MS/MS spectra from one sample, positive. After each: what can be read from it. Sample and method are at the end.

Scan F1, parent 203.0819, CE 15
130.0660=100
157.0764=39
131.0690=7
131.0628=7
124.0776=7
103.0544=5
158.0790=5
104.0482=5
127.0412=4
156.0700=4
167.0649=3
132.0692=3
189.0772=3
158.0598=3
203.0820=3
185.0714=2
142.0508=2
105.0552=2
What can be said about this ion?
Level 3: related to the [M+H]+ ion of 2-Phenyl-1H-imidazole-4-carboxylic acid, O=C(O)c1cnc(-c2ccccc2)[nH]1, with +CH2 (+14.0157 Da). Formula C11H10N2O2, [M+H]+. The link is tentative. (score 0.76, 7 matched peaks). Elutes at 90 s.
Annotated peaks: m/z 203.0820 precursor; m/z 185.0714 C11H9N2O+ (H2O lost); m/z 158.0598 C10H8NO+ (CH3NO lost); m/z 157.0764 C10H9N2+ (CH2O2 lost); m/z 130.0660 C9H8N+ (C2H3NO2 lost); m/z 104.0482 C7H6N+ (C4H5NO2 lost); m/z 103.0544 C8H7+ (C3H4N2O2 lost)

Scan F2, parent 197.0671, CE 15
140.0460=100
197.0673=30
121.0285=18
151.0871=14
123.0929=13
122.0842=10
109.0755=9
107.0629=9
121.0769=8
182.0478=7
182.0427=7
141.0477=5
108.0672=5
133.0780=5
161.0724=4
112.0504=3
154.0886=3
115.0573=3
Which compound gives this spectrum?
Likely formula C7H8N4O3 ([M+H]+, ion C7H9N4O3+). Class: Imidazopyrimidines. (p = 0.96). Elutes at 116 s.
Annotated peaks: m/z 197.0673 precursor; m/z 140.0460 C5H6N3O2+ (C2H3NO lost); m/z 109.0755 C6H9N2+ (CN2O3 lost)
Ranked candidates for C7H8N4O3 [M+H]+: 1,7-dimethyluric acid, Cn1c(=O)[nH]c2[nH]c(=O)n(C)c2c1=O (0.31); 1,9-dimethyluric acid, Cn1c(=O)[nH]c2c([nH]c(=O)n2C)c1=O (0.05); something else (0.64)

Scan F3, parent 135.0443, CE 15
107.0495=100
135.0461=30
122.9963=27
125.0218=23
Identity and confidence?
Ion formula C8H7O2+; adduct and structure open. (p = 0.95). Elutes at 206 s.
Annotated peaks: m/z 107.0495 C7H7O+ (CO lost)
Ranked candidates for C8H6O2 [M+H]+: Phthalaldehyde, O=Cc1ccccc1C=O (0.32); something else (0.68)

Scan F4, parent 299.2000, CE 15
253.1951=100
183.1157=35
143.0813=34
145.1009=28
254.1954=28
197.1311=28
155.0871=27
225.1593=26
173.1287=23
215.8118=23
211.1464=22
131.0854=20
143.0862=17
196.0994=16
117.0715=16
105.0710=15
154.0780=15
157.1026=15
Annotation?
Ion formula C20H27O2+; adduct and structure open. (p = 0.97). Elutes at 273 s.
Annotated peaks: m/z 253.1951 C19H25+ (CH2O2 lost); m/z 197.1311 C15H17+ (C5H10O2 lost); m/z 183.1157 C14H15+ (C6H12O2 lost); m/z 157.1026 C12H13+ (C8H14O2 lost); m/z 155.0871 C12H11+ (C8H16O2 lost); m/z 145.1009 C11H13+ (C9H14O2 lost); m/z 143.0862 C11H11+ (C9H16O2 lost); m/z 131.0854 C10H11+ (C10H16O2 lost); m/z 105.0710 C8H9+ (C12H18O2 lost)

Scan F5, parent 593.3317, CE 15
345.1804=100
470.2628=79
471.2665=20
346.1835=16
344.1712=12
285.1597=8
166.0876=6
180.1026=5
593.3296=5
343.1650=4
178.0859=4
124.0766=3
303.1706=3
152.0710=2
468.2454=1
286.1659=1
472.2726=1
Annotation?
Likely formula C33H44N4O6 ([M+H]+, ion C33H45N4O6+). Class: Tetrapyrroles and derivatives. (p = 0.98). Elutes at 373 s.
Annotated peaks: m/z 593.3296 precursor; m/z 470.2628 C26H36N3O5+ (C7H9NO lost); m/z 345.1804 C19H25N2O4+; m/z 343.1650 C19H23N2O4+; m/z 285.1597 C17H21N2O2+; m/z 180.1026 C10H14NO2+; m/z 178.0859 C10H12NO2+; m/z 166.0876 C9H12NO2+
Ranked candidates for C33H44N4O6 [M+H]+: Urobilinogen, CCC1=C(C)C(Cc2[nH]c(Cc3[nH]c(CC4NC(=O)C(C)=C4CC)c(C)c3CCC(=O)O)c(CCC(=O)O)c2C)NC1=O (0.49); CCC1=C(C)C(Cc2[nH]c(Cc3[nH]c(CC4NC(=O)C(CC)=C4C)c(C)c3CCC(=O)O)c(CCC(=O)O)c2C)NC1=O (0.03); CCC=C(C)C(Cc1[nH]c(C=C2N=C(CC3NC(=O)C(C)=C3CC)C(C)=C2CCC(=O)O)c(CCC(=O)O)c1C)NC=O (0.03); something else (0.45)

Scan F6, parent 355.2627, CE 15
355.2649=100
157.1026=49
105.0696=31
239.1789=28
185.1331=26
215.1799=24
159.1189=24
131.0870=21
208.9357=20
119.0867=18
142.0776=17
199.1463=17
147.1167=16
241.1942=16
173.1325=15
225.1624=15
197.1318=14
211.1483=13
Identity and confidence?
Ion formula C24H35O2+; adduct and structure open. (p = 1.00). Elutes at 444 s.
Annotated peaks: m/z 355.2649 precursor; m/z 241.1942 C18H25+ (C6H10O2 lost); m/z 239.1789 C18H23+ (C6H12O2 lost); m/z 225.1624 C17H21+ (C7H14O2 lost); m/z 215.1799 C16H23+ (C8H12O2 lost); m/z 211.1483 C16H19+ (C8H16O2 lost); m/z 197.1318 C15H17+ (C9H18O2 lost); m/z 185.1331 C14H17+ (C10H18O2 lost); m/z 173.1325 C13H17+ (C11H18O2 lost); m/z 157.1026 C12H13+ (C12H22O2 lost); m/z 147.1167 C11H15+; m/z 131.0870 C10H11+; m/z 119.0867 C9H11+; m/z 105.0696 C8H9+

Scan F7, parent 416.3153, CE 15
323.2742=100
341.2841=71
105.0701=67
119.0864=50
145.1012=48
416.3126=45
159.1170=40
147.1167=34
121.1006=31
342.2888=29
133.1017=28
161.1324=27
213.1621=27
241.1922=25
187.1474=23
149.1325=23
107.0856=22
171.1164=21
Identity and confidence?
Ion formula C26H42NO3+; adduct and structure open. Class: Steroids and steroid derivatives. (p = 0.99). Elutes at 449 s.
Annotated peaks: m/z 416.3126 precursor; m/z 341.2841 C24H37O+ (C2H5NO2 lost); m/z 323.2742 C24H35+ (C2H7NO3 lost); m/z 213.1621 C16H21+; m/z 187.1474 C14H19+; m/z 171.1164 C13H15+; m/z 161.1324 C12H17+; m/z 159.1170 C12H15+; m/z 149.1325 C11H17+; m/z 147.1167 C11H15+; m/z 145.1012 C11H13+; m/z 133.1017 C10H13+; m/z 121.1006 C9H13+; m/z 119.0864 C9H11+; m/z 107.0856 C8H11+; m/z 105.0701 C8H9+

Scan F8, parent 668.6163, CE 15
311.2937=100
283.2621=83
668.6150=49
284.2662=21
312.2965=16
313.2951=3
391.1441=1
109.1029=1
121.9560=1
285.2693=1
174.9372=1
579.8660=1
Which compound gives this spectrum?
Tentative composition C41H82NO5+. Elutes at 585 s.
Annotated peaks: m/z 668.6150 precursor; m/z 311.2937 C20H39O2+; m/z 283.2621 C18H35O2+

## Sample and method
Mass spectrometer: Waters SYNAPT G2-S
